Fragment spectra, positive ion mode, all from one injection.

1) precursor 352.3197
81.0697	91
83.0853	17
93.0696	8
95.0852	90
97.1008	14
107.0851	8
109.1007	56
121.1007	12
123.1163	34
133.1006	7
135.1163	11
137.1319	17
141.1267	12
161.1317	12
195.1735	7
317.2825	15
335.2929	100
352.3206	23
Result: Ion formula C22H42NO2+; adduct and structure open. Observed at 11.0 min.
Fragment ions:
- 352.3206: C22H42NO2+ precursor
- 335.2929: C22H39O2+ (NH3 lost)
- 317.2825: C22H37O+ (H2O + NH3 lost)
- 195.1735: C13H23O+ (C9H19NO lost)
- 161.1317: C12H17+ (C10H25NO2 lost)
- 141.1267: C9H17O+
- 137.1319: C10H17+
- 135.1163: C10H15+
- 133.1006: C10H13+
- 123.1163: C9H15+
- 121.1007: C9H13+
- 109.1007: C8H13+
- 107.0851: C8H11+
- 97.1008: C7H13+
- 95.0852: C7H11+
- 93.0696: C7H9+
- 83.0853: C6H11+
- 81.0697: C6H9+

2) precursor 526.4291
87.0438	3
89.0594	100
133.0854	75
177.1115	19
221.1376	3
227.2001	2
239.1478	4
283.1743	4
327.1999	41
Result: Ion C27H60NO8+, likely [M+NH4]+ of C27H56O8; structure open. Class: Organooxygen compounds. Observed at 11.0 min.
Possible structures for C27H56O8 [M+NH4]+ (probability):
- 0.19 CCCCCCCCCCCCCOCCOCCOCCOCCOCCOCCOCCO
- 0.10 CCCCCCCCCCCC(C)OCCOCCOCCOCCOCCOCCOCCO (in silico)
- 0.71 other
Fragment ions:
- 327.1999: C14H31O8+ (C13H29N lost)
- 283.1743: C12H27O7+

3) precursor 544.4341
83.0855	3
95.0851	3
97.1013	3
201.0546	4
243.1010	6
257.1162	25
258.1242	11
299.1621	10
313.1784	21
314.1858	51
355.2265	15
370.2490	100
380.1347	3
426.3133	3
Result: No confident match or formula. Observed at 11.1 min.

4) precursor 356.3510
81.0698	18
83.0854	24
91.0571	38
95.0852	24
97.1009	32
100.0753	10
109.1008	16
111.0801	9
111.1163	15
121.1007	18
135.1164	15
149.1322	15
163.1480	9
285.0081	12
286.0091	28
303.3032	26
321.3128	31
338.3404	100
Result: Ion C22H46NO2+, likely [M+H]+ of C22H45NO2; structure open. Class: Fatty Acyls. Observed at 11.2 min.
Fragment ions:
- 338.3404: C22H44NO+ (H2O lost)
- 321.3128: C22H41O+ (H2O + NH3 lost)
- 303.3032: C22H39+ (2 H2O + NH3 lost)
- 163.1480: C12H19+ (C10H27NO2 lost)
- 149.1322: C11H17+
- 135.1164: C10H15+
- 121.1007: C9H13+
- 111.1163: C8H15+
- 111.0801: C7H11O+
- 109.1008: C8H13+
- 100.0753: C5H10NO+
- 97.1009: C7H13+
- 95.0852: C7H11+
- 83.0854: C6H11+
- 81.0698: C6H9+

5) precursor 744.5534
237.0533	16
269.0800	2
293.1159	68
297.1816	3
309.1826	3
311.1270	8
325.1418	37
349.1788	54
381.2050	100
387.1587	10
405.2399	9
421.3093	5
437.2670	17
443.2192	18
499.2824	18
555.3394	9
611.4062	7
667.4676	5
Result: Unassigned. Observed at 11.3 min.

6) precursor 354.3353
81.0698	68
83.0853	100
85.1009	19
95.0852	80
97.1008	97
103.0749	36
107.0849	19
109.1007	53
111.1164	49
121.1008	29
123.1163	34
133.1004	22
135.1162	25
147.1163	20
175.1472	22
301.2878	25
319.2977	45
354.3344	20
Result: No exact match. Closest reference: a known compound, NCCCCCCCCCCCCCCCC(=O)C1CCCCC1 ([M+H]+ 338.3417), shifted by +15.9949 (+O). So [M+H]+ of C22H43NO2. The formula is firmer than the structure. Observed at 11.3 min.
Fragment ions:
- 354.3344: C22H44NO2+ precursor
- 319.2977: C22H39O+ (H2O + NH3 lost)
- 135.1162: C10H15+
- 123.1163: C9H15+
- 121.1008: C9H13+
- 111.1164: C8H15+
- 109.1007: C8H13+
- 107.0849: C8H11+
- 97.1008: C7H13+
- 95.0852: C7H11+
- 85.1009: C6H13+
- 83.0853: C6H11+
- 81.0698: C6H9+

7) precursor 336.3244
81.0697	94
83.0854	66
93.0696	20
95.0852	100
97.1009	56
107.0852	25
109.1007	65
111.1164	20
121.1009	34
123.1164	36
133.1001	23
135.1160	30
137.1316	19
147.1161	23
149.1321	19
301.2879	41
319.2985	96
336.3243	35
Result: Ion formula C22H42NO+; adduct and structure open. Observed at 11.3 min.
Fragment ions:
- 336.3243: C22H42NO+ precursor
- 319.2985: C22H39O+ (NH3 lost)
- 301.2879: C22H37+ (H2O + NH3 lost)
- 149.1321: C11H17+ (C11H25NO lost)
- 147.1161: C11H15+ (C11H27NO lost)
- 137.1316: C10H17+ (C12H25NO lost)
- 135.1160: C10H15+
- 133.1001: C10H13+
- 123.1164: C9H15+
- 121.1009: C9H13+
- 111.1164: C8H15+
- 109.1007: C8H13+
- 107.0852: C8H11+
- 97.1009: C7H13+
- 95.0852: C7H11+
- 93.0696: C7H9+
- 83.0854: C6H11+
- 81.0697: C6H9+

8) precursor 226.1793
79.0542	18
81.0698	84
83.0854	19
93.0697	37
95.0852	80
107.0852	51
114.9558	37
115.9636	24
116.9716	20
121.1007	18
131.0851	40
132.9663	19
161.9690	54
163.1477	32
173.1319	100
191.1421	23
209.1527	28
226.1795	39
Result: Ion formula probably C13H24NO2+. Observed at 11.3 min.
Fragment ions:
- 226.1795: C13H24NO2+ precursor
- 209.1527: C13H21O2+ (NH3 lost)
- 191.1421: C13H19O+ (H2O + NH3 lost)
- 173.1319: C13H17+ (2 H2O + NH3 lost)
- 163.1477: C12H19+ (CH5NO2 lost)
- 131.0851: C10H11+ (C3H13NO2 lost)
- 121.1007: C9H13+ (C4H11NO2 lost)
- 107.0852: C8H11+ (C5H13NO2 lost)
- 95.0852: C7H11+ (C6H13NO2 lost)
- 93.0697: C7H9+ (C6H15NO2 lost)
- 83.0854: C6H11+ (C7H13NO2 lost)
- 81.0698: C6H9+ (C7H15NO2 lost)
- 79.0542: C6H7+ (C7H17NO2 lost)

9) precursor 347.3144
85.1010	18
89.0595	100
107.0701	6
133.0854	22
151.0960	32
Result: Ion formula C20H43O4+; adduct and structure open. Class: Organooxygen compounds. Observed at 11.3 min.
Fragment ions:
- 151.0960: C6H15O4+ (C14H28 lost)
- 107.0701: C4H11O3+
- 85.1010: C6H13+

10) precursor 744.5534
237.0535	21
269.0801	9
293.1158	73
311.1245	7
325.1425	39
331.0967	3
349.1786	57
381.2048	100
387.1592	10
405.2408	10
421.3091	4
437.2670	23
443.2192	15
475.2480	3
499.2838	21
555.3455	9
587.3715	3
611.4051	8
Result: Not annotated. Observed at 11.4 min.

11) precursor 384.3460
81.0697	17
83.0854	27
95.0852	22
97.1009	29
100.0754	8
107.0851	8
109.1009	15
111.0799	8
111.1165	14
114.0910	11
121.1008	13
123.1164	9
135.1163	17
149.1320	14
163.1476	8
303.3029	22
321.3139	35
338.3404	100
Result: Ion C23H46NO3+, likely [M+H]+ of C23H45NO3; structure open. Observed at 11.5 min.
Possible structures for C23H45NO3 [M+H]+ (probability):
- 0.14 23-amino-23-oxotricosanoic acid, NC(=O)CCCCCCCCCCCCCCCCCCCCCC(=O)O
- 0.86 other
Fragment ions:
- 338.3404: C22H44NO+ (CH2O2 lost)
- 321.3139: C22H41O+ (CH5NO2 lost)
- 303.3029: C22H39+ (CH7NO3 lost)
- 163.1476: C12H19+
- 149.1320: C11H17+
- 135.1163: C10H15+
- 123.1164: C9H15+
- 121.1008: C9H13+
- 114.0910: C6H12NO+
- 111.1165: C8H15+
- 111.0799: C7H11O+
- 109.1009: C8H13+
- 107.0851: C8H11+
- 100.0754: C5H10NO+
- 97.1009: C7H13+
- 95.0852: C7H11+
- 83.0854: C6H11+
- 81.0697: C6H9+

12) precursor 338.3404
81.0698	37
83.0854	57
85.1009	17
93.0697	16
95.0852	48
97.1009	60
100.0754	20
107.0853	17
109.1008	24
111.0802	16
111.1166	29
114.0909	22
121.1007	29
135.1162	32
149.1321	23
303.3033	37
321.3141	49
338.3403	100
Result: Ion formula C22H44NO+; adduct and structure open. Observed at 11.5 min.
Fragment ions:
- 338.3403: C22H44NO+ precursor
- 321.3141: C22H41O+ (NH3 lost)
- 303.3033: C22H39+ (H2O + NH3 lost)
- 149.1321: C11H17+ (C11H27NO lost)
- 135.1162: C10H15+
- 121.1007: C9H13+
- 114.0909: C6H12NO+
- 111.1166: C8H15+
- 111.0802: C7H11O+
- 109.1008: C8H13+
- 107.0853: C8H11+
- 100.0754: C5H10NO+
- 97.1009: C7H13+
- 95.0852: C7H11+
- 93.0697: C7H9+
- 85.1009: C6H13+
- 83.0854: C6H11+
- 81.0698: C6H9+

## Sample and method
MS platform: Q Exactive
Run type: blank
Method: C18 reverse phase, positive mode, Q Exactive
Dataset: Soil DOM
